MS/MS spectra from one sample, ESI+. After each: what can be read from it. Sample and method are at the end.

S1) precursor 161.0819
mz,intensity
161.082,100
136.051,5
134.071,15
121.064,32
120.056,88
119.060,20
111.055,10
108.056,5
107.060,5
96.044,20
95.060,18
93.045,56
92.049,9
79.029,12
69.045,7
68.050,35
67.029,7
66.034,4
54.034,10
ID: Ion formula C8H9N4+; adduct and structure open. (p = 1.00). RT 3 s.
Peak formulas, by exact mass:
  m/z 54.034 C3H4N+
  m/z 66.034 C4H4N+
  m/z 67.029 C3H3N2+
  m/z 68.050 C4H6N+
  m/z 69.045 C3H5N2+
  m/z 79.029 C4H3N2+
  m/z 92.049 C6H6N+
  m/z 93.045 C5H5N2+
  m/z 95.060 C5H7N2+
  m/z 107.060 C6H7N2+
  m/z 108.056 C5H6N3+
  m/z 119.060 C7H7N2+
  m/z 120.056 C6H6N3+
  m/z 121.064 C6H7N3+•
  m/z 134.071 C7H8N3+
  m/z 161.082 C8H9N4+ (precursor)

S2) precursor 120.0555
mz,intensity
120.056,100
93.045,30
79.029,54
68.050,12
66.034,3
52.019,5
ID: Ion formula C6H6N3+; adduct and structure open. (p = 1.00) Possibly an in-source product of S1. RT 3 s.
Peak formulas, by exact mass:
  m/z 52.019 C3H2N+
  m/z 66.034 C4H4N+
  m/z 79.029 C4H3N2+
  m/z 93.045 C5H5N2+
  m/z 120.056 C6H6N3+ (precursor)

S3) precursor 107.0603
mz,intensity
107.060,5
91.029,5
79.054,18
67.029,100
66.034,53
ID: Ion formula C6H7N2+; adduct and structure open. (p = 1.00). RT 5 s.
Peak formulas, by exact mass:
  m/z 66.034 C4H4N+
  m/z 67.029 C3H3N2+
  m/z 91.029 C5H3N2+
  m/z 107.060 C6H7N2+ (precursor)

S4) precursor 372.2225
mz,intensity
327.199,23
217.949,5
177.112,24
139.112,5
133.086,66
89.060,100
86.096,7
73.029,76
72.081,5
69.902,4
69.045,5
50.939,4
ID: Ion C15H34NO9+, likely [M+NH4]+ of C15H30O9; structure open. Class: Carboxylic acids and derivatives. (p = 0.98). RT 117 s.
Peak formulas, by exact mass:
  m/z 73.029 C3H5O2+
  m/z 89.060 C4H9O2+
  m/z 133.086 C6H13O3+
  m/z 139.112 C9H15O+
  m/z 177.112 C8H17O4+
Ranked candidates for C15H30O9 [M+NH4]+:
  O=COCCOCCOCCOCCOCCOCCOCCO (in silico), p=0.22
  O=C(O)CCOCCOCCOCCOCCOCCOCCO, p=0.05
  not listed, p=0.73

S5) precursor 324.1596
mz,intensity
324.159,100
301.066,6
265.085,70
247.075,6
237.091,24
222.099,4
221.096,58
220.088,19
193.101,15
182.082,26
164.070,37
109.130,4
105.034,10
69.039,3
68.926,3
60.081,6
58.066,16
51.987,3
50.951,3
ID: Ion formula C20H22NO3+; adduct and structure open. (p = 1.00). RT 117 s.
Peak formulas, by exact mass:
  m/z 58.066 C3H8N+
  m/z 60.081 C3H10N+
  m/z 105.034 C7H5O+
  m/z 164.070 C9H10NO2+
  m/z 182.082 C9H12NO3+
  m/z 193.101 C15H13+
  m/z 220.088 C16H12O+•
  m/z 221.096 C16H13O+
  m/z 237.091 C16H13O2+
  m/z 247.075 C17H11O2+
  m/z 265.085 C17H13O3+
  m/z 324.159 C20H22NO3+ (precursor)

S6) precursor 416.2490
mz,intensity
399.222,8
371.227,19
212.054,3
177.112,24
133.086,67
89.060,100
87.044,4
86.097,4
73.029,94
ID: Ion C17H38NO10+, likely [M+NH4]+ of C17H34O10; structure open. Class: Carboxylic acids and derivatives. (p = 0.90). RT 118 s.
Peak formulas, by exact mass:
  m/z 73.029 C3H5O2+
  m/z 87.044 C4H7O2+
  m/z 89.060 C4H9O2+
  m/z 133.086 C6H13O3+
  m/z 177.112 C8H17O4+
  m/z 371.227 C16H35O9+
  m/z 399.222 C17H35O10+
Ranked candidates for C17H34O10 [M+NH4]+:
  O=COCCOCCOCCOCCOCCOCCOCCOCCO (in silico), p=0.21
  not listed, p=0.79

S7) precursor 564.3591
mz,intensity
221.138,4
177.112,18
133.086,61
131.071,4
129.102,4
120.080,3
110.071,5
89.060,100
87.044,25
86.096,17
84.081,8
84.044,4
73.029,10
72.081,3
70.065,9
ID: Ion formula C24H54NO13+; adduct and structure open. Class: Organooxygen compounds. (p = 1.00). RT 120 s.
Peak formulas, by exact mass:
  m/z 73.029 C3H5O2+
  m/z 87.044 C4H7O2+
  m/z 89.060 C4H9O2+
  m/z 133.086 C6H13O3+
  m/z 177.112 C8H17O4+
  m/z 221.138 C10H21O5+

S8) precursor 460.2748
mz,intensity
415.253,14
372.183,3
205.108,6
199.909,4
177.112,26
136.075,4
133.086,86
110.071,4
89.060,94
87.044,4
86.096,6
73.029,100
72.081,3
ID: Ion C19H42NO11+, likely [M+NH4]+ of C19H38O11; structure open. Class: Carboxylic acids and derivatives. (p = 0.96). RT 121 s.
Peak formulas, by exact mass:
  m/z 73.029 C3H5O2+
  m/z 89.060 C4H9O2+
  m/z 133.086 C6H13O3+
  m/z 177.112 C8H17O4+
  m/z 205.108 C9H17O5+
  m/z 415.253 C18H39O10+
Ranked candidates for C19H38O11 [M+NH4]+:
  O=COCCOCCOCCOCCOCCOCCOCCOCCOCCO (in silico), p=0.21
  not listed, p=0.79

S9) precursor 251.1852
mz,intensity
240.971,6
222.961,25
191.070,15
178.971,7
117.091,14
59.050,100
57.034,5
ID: Ion C12H27O5+, likely [M+H]+ of C12H26O5; structure open. Class: Organooxygen compounds. (p = 0.93). RT 121 s.
Peak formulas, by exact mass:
  m/z 57.034 C3H5O+
  m/z 59.050 C3H7O+
  m/z 117.091 C6H13O2+
Ranked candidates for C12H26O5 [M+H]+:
  Tetrapropylene glycol, CC(O)COC(C)COC(C)COC(C)CO, p=0.48
  CC(O)COCC(C)OC(C)COCC(C)O, p=0.05
  1-[2-[2-(2-hydroxypropoxy)propoxy]propoxy]propan-2-ol, CC(O)COCC(C)OCC(C)OCC(C)O, p=0.04
  CC(O)COC(C)COCC(C)OCC(C)O, p=0.04
  not listed, p=0.39

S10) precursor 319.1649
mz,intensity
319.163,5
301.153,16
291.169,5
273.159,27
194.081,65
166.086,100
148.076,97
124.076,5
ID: Ion C17H23N2O4+, likely [M+H]+ of C17H22N2O4; structure open. (p = 0.96). RT 122 s.
Peak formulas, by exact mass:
  m/z 124.076 C7H10NO+
  m/z 148.076 C9H10NO+
  m/z 166.086 C9H12NO2+
  m/z 194.081 C10H12NO3+
  m/z 273.159 C16H21N2O2+
  m/z 291.169 C16H23N2O3+
  m/z 301.153 C17H21N2O3+
  m/z 319.163 C17H23N2O4+ (precursor)

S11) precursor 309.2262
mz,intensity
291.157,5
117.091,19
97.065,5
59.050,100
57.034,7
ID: Ion C15H33O6+, likely [M+H]+ of C15H32O6; structure open. Class: Organooxygen compounds. (p = 0.97). RT 126 s.
Peak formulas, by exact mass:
  m/z 57.034 C3H5O+
  m/z 59.050 C3H7O+
  m/z 97.065 C6H9O+
  m/z 117.091 C6H13O2+
Ranked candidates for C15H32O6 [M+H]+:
  PPG (5), CC(O)COC(C)COC(C)COC(C)COC(C)CO, p=0.28
  CC(O)COCC(C)OC(C)COCC(C)OC(C)CO, p=0.08
  CC(O)COC(C)COCC(C)OCC(C)OCC(C)O, p=0.04
  OCCCOCCCOCCCOCCCOCCCO, p=0.03
  not listed, p=0.57

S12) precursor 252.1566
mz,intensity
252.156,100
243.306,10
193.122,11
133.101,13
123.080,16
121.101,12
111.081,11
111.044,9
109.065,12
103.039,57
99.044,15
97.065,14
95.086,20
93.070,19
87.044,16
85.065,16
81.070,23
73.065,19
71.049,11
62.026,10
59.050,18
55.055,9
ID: Ion C12H23NNaO3+, likely [M+Na]+ of C12H23NO3; structure open. Class: Fatty Acyls. This ion alone may not settle the call. (p = 0.92). RT 131 s.
Peak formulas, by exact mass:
  m/z 55.055 C4H7+
  m/z 59.050 C3H7O+
  m/z 71.049 C4H7O+
  m/z 73.065 C4H9O+
  m/z 81.070 C6H9+
  m/z 85.065 C5H9O+
  m/z 87.044 C4H7O2+
  m/z 93.070 C7H9+
  m/z 95.086 C7H11+
  m/z 97.065 C6H9O+
  m/z 99.044 C5H7O2+
  m/z 103.039 C4H7O3+
  m/z 109.065 C7H9O+
  m/z 111.044 C6H7O2+
  m/z 111.081 C7H11O+
  m/z 121.101 C9H13+
  m/z 123.080 C8H11O+
  m/z 133.101 C10H13+
  m/z 193.122 C12H17O2+
  m/z 252.156 C12H23NNaO3+ (precursor)

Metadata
MS platform: Q Exactive
Run type: blank
Method: Kinetex 1.3 um C18
Dataset: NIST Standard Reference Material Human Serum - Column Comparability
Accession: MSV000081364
